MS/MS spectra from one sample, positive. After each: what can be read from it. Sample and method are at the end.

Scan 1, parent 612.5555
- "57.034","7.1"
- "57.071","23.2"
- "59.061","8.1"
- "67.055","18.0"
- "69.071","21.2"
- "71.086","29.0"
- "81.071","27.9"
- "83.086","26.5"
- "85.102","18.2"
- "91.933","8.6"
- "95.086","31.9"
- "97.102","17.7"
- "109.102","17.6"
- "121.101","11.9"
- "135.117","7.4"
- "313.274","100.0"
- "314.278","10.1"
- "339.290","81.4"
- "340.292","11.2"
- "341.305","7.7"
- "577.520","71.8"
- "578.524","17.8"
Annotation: Main product ions: 339.290 C21H39O3+, 313.274 C19H37O3+. Level 3: DG 16:0_18:1 | C37H70O5 | [M+NH4]+. Chain lengths come from the fragments; sn-positions and double-bond positions are open. Retention 14.1 min.

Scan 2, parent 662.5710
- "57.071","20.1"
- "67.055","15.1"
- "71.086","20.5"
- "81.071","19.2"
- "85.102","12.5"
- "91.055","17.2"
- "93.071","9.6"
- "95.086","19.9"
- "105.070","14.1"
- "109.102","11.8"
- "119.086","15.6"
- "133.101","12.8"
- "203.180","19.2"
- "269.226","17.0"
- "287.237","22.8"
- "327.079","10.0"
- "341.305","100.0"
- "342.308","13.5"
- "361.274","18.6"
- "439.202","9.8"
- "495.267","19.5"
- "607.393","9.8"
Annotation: Fragments: 341.305 C21H41O3+, 287.237 C20H31O+, 95.086 C7H11+, 81.071 C6H9+, 71.086 C5H11+, 57.071 C4H9+. Level 3: DG 18:0_20:4 | C41H72O5 | [M+NH4]+. Retention 14.0 min.

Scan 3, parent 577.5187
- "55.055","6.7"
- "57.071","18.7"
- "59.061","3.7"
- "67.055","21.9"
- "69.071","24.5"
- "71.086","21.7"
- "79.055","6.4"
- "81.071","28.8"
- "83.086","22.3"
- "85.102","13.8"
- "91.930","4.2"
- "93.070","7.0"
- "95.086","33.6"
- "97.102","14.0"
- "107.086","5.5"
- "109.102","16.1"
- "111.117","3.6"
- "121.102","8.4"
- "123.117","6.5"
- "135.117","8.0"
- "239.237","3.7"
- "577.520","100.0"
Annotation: Assigned ions: 95.086 C7H11+, 83.086 C6H11+, 81.071 C6H9+, 69.071 C5H9+. The ion is C37H69O4+. Class: Glycerolipids. Retention 13.9 min.

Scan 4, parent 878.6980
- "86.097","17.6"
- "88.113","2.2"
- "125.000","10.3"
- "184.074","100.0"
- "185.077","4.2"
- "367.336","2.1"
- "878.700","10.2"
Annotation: Fragment formulas: 125.000 C2H6O4P+, 86.097 C5H12N+. Lipid: PC O-44:5 (C52H96NO7P, [M+H]+). Retention 14.4 min.

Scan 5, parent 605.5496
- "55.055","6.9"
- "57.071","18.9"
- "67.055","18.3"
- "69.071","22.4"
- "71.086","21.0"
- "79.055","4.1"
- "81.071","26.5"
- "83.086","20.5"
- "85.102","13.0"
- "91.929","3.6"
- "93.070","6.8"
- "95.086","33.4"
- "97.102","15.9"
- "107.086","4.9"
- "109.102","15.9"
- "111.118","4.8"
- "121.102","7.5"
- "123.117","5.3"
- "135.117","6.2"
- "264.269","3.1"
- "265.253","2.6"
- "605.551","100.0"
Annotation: Fragments: 95.086 C7H11+, 83.086 C6H11+, 81.071 C6H9+, 71.086 C5H11+, 69.071 C5H9+, 57.071 C4H9+. The ion is C39H73O4+. Class: Glycerolipids. Retention 14.5 min.

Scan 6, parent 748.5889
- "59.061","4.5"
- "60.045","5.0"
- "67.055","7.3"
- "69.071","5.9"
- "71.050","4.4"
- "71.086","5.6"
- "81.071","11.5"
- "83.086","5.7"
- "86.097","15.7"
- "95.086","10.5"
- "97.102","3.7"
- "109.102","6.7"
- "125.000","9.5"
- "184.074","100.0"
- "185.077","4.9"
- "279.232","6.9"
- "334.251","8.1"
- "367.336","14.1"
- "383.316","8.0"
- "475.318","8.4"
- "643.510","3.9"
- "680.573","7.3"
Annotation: Fragment formulas: 475.318 C25H48O6P+, 367.336 C27H43+, 125.000 C2H6O4P+, 95.086 C7H11+, 86.097 C5H12N+, 81.071 C6H9+. PC 33:0, C41H82NO8P, [M+H]+; phosphatidylcholine by its class-specific fragments. Retention 14.0 min.

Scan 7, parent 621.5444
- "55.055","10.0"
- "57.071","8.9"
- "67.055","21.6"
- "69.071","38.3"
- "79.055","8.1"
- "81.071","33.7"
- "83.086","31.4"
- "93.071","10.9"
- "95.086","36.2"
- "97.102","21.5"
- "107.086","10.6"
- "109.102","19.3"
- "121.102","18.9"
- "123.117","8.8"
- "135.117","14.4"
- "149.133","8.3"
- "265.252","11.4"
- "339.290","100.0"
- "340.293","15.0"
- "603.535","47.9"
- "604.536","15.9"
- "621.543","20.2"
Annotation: Peaks explained: 603.535 C39H71O4+, 339.290 C21H39O3+, 95.086 C7H11+, 69.071 C5H9+. Ion formula probably C39H73O5+. Retention 14.0 min.

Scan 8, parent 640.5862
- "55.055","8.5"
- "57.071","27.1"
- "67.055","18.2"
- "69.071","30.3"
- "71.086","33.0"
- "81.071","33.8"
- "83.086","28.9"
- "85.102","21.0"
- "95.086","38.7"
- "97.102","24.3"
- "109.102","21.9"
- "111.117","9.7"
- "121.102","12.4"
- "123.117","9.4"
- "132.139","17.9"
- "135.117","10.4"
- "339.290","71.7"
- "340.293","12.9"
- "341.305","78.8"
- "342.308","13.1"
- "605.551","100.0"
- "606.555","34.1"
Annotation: Peaks explained: 605.551 C39H73O4+, 341.305 C21H41O3+, 339.290 C21H39O3+. The ion is C39H78NO5+. Class: Glycerolipids. Retention 14.4 min.

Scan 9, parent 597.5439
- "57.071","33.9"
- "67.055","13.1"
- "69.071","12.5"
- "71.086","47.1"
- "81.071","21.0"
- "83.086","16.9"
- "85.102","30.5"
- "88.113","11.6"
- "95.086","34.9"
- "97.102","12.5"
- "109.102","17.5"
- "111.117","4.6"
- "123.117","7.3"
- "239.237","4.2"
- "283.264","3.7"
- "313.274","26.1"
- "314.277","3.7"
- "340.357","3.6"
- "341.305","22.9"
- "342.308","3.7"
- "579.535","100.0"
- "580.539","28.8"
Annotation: Fragments: 579.535 C37H71O4+, 95.086 C7H11+, 71.086 C5H11+. Likely formula C37H72O5 ([M+H]+, ion C37H73O5+). Class: Glycerolipids. Retention 14.4 min.

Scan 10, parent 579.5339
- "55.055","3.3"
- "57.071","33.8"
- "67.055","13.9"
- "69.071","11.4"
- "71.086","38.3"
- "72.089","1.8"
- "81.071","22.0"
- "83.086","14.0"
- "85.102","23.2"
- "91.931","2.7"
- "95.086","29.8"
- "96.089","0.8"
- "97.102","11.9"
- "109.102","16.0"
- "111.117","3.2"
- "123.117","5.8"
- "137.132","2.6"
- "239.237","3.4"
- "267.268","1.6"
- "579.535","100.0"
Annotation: Fragments: 109.102 C8H13+, 95.086 C7H11+, 85.102 C6H13+, 81.071 C6H9+, 71.086 C5H11+, 57.071 C4H9+. The ion is C37H71O4+. Class: Glycerolipids. Retention 14.4 min.

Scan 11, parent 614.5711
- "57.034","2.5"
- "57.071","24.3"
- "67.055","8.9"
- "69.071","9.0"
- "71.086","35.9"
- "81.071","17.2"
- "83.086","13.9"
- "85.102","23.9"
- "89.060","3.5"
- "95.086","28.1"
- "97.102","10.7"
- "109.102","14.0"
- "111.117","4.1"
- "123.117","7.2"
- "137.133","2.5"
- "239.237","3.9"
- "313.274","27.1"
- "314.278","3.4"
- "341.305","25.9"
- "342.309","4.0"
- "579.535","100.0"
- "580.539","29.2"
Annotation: Assigned ions: 579.535 C37H71O4+, 95.086 C7H11+, 71.086 C5H11+. DG 16:0_18:0, C37H72O5, [M+NH4]+; diacylglycerol by its class-specific fragments. Retention 14.4 min.

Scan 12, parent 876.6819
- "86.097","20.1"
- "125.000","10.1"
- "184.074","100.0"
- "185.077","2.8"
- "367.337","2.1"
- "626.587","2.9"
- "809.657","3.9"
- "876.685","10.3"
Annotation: Lipid: PC O-44:6 (C52H94NO7P, [M+H]+). Retention 14.1 min.

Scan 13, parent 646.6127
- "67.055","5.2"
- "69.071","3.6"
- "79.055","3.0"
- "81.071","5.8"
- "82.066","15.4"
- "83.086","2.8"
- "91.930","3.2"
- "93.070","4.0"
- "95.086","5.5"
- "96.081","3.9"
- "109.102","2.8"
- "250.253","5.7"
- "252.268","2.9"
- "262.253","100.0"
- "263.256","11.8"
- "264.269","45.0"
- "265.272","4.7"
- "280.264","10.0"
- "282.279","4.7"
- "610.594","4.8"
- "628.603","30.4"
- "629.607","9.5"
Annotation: Peaks explained: 628.603 C42H78NO2+, 264.269 C18H34N+, 262.253 C18H32N+, 82.066 C5H8N+. ceramide; Cer 42:3;O2; C42H79NO3; [M+H]+. Only the total of carbons and double bonds is known. Retention 14.1 min.

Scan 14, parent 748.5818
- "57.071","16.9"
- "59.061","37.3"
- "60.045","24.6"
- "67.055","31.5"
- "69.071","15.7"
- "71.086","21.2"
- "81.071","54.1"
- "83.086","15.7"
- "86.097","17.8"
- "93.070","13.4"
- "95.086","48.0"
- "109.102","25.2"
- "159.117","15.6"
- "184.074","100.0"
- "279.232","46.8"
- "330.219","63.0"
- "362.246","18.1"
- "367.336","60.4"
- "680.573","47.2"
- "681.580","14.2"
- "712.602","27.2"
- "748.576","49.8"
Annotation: Assigned ions: 367.336 C27H43+, 330.219 C17H33NO3P+, 279.232 C18H31O2+, 95.086 C7H11+, 81.071 C6H9+, 67.055 C5H7+. PC 33:0, C41H82NO8P, [M+H]+; phosphatidylcholine by its class-specific fragments. Retention 14.3 min.

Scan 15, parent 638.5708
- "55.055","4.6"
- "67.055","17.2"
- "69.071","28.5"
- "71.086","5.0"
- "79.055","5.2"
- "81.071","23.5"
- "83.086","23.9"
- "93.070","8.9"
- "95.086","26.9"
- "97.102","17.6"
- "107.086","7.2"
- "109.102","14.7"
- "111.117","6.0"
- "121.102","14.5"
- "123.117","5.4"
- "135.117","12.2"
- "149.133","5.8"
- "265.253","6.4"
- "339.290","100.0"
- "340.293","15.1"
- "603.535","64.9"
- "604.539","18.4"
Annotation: DG 18:1_18:1, C39H72O5, [M+NH4]+; diacylglycerol by its class-specific fragments. Double-bond positions are not determined. Retention 13.9 min.

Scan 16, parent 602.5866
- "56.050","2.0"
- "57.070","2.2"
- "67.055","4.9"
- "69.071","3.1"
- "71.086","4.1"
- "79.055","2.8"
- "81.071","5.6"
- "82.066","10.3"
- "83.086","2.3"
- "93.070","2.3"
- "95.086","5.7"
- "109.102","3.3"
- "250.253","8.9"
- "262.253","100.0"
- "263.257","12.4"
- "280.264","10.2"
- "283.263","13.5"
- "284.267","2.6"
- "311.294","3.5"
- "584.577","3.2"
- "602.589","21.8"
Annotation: Assigned ions: 283.263 C18H35O2+, 280.264 C18H34NO+, 262.253 C18H32N+, 250.253 C17H32N+, 95.086 C7H11+, 82.066 C5H8N+. The ion is C40H76NO2+. Class: Fatty Acyls. Retention 14.2 min.

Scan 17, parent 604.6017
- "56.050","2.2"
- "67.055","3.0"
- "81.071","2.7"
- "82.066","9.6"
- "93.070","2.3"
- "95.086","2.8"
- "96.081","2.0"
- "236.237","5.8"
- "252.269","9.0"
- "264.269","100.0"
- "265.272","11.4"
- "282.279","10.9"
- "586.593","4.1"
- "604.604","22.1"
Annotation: Fragment formulas: 282.279 C18H36NO+, 264.269 C18H34N+, 82.066 C5H8N+. The ion is C40H78NO2+. Class: Sphingolipids. Retention 14.6 min.

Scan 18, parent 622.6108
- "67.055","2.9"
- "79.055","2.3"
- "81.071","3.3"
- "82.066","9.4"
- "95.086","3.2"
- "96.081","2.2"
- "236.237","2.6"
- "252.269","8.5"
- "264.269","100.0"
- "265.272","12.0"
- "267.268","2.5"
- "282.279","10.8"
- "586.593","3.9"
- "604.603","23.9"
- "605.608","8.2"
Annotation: Fragment formulas: 604.603 C40H78NO2+, 282.279 C18H36NO+, 264.269 C18H34N+, 252.269 C17H34N+, 82.066 C5H8N+. ceramide; Cer 18:1;O2/22:0; C40H79NO3; [M+H]+. Retention 14.5 min.

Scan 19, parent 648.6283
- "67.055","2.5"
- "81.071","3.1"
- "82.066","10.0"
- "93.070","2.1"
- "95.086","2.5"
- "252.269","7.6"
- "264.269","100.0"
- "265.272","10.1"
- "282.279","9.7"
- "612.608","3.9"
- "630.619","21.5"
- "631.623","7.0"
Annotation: Fragment formulas: 630.619 C42H80NO2+, 264.269 C18H34N+. Fragments are those of a ceramide. Mass fits Cer 18:1;O2/24:1, C42H81NO3, as [M+H]+. Retention 14.5 min.

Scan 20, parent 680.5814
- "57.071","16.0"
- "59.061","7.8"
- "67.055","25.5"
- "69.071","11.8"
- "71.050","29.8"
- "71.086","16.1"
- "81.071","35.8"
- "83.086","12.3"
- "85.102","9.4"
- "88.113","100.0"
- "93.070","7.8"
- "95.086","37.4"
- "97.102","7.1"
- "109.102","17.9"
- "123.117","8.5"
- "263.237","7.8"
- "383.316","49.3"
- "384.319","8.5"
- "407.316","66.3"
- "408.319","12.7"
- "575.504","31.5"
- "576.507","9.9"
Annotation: Peaks explained: 407.316 C25H43O4+, 383.316 C23H43O4+, 95.086 C7H11+, 81.071 C6H9+. The ion is C41H78NO6+. Class: Glycerolipids. Retention 14.3 min.

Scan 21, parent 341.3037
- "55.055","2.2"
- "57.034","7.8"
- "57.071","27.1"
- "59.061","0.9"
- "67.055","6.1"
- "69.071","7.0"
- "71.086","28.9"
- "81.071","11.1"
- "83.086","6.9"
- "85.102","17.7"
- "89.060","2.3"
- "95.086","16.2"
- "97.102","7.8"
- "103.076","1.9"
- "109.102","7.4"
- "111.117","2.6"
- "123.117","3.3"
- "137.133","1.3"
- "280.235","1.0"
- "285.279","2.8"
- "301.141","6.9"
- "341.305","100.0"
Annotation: Fragments: 85.102 C6H13+, 71.086 C5H11+, 57.071 C4H9+. The ion is C21H41O3+. Class: Glycerolipids. Retention 14.4 min.

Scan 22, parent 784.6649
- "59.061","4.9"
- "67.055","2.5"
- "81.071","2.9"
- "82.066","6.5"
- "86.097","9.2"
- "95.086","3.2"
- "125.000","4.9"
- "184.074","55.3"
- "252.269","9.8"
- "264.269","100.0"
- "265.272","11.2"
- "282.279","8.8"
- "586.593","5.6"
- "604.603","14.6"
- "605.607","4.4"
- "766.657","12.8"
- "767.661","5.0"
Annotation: [M+H]+ of HexCer 18:1;O2/22:0, C46H89NO8 (rule-based lipid annotation). Retention 14.1 min.

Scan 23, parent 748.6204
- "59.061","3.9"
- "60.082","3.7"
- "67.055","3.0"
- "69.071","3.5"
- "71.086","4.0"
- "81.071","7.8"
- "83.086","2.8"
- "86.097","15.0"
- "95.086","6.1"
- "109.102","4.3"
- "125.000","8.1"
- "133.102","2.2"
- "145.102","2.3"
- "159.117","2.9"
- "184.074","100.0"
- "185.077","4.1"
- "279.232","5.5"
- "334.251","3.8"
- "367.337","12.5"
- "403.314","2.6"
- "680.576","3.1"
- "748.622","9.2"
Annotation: Assigned ions: 367.337 C27H43+, 279.232 C18H31O2+, 125.000 C2H6O4P+, 95.086 C7H11+, 86.097 C5H12N+, 81.071 C6H9+. Level 3: PC O-34:0 | C42H86NO7P | [M+H]+. Retention 14.0 min.

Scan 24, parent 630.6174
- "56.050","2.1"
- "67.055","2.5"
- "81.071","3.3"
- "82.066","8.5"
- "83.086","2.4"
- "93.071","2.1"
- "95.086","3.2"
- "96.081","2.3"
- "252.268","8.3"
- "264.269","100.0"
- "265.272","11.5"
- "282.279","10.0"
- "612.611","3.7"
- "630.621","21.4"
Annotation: Fragments: 282.279 C18H36NO+, 264.269 C18H34N+. The ion is C42H80NO2+. Class: Sphingolipids. Retention 14.5 min.

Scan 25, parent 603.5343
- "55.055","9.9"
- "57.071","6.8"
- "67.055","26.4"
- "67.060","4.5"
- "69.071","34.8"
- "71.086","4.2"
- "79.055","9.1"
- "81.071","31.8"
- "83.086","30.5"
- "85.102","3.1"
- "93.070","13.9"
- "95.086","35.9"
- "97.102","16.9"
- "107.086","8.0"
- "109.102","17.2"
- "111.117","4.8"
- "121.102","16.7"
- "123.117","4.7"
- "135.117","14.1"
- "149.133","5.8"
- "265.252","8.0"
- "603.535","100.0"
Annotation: Assigned ions: 95.086 C7H11+, 83.086 C6H11+, 81.071 C6H9+, 69.071 C5H9+. Likely formula C39H72O5 ([M+H-H2O]+, ion C39H71O4+). Class: Glycerolipids. Retention 14.0 min.

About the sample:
Organism or sample type: Homo sapiens
Mass spectrometer: Q-Exactive
Preparation in this study: Plasma lipid extraction; untargeted LC-MS lipidomics on Q-Exactive in positive ion mode.
This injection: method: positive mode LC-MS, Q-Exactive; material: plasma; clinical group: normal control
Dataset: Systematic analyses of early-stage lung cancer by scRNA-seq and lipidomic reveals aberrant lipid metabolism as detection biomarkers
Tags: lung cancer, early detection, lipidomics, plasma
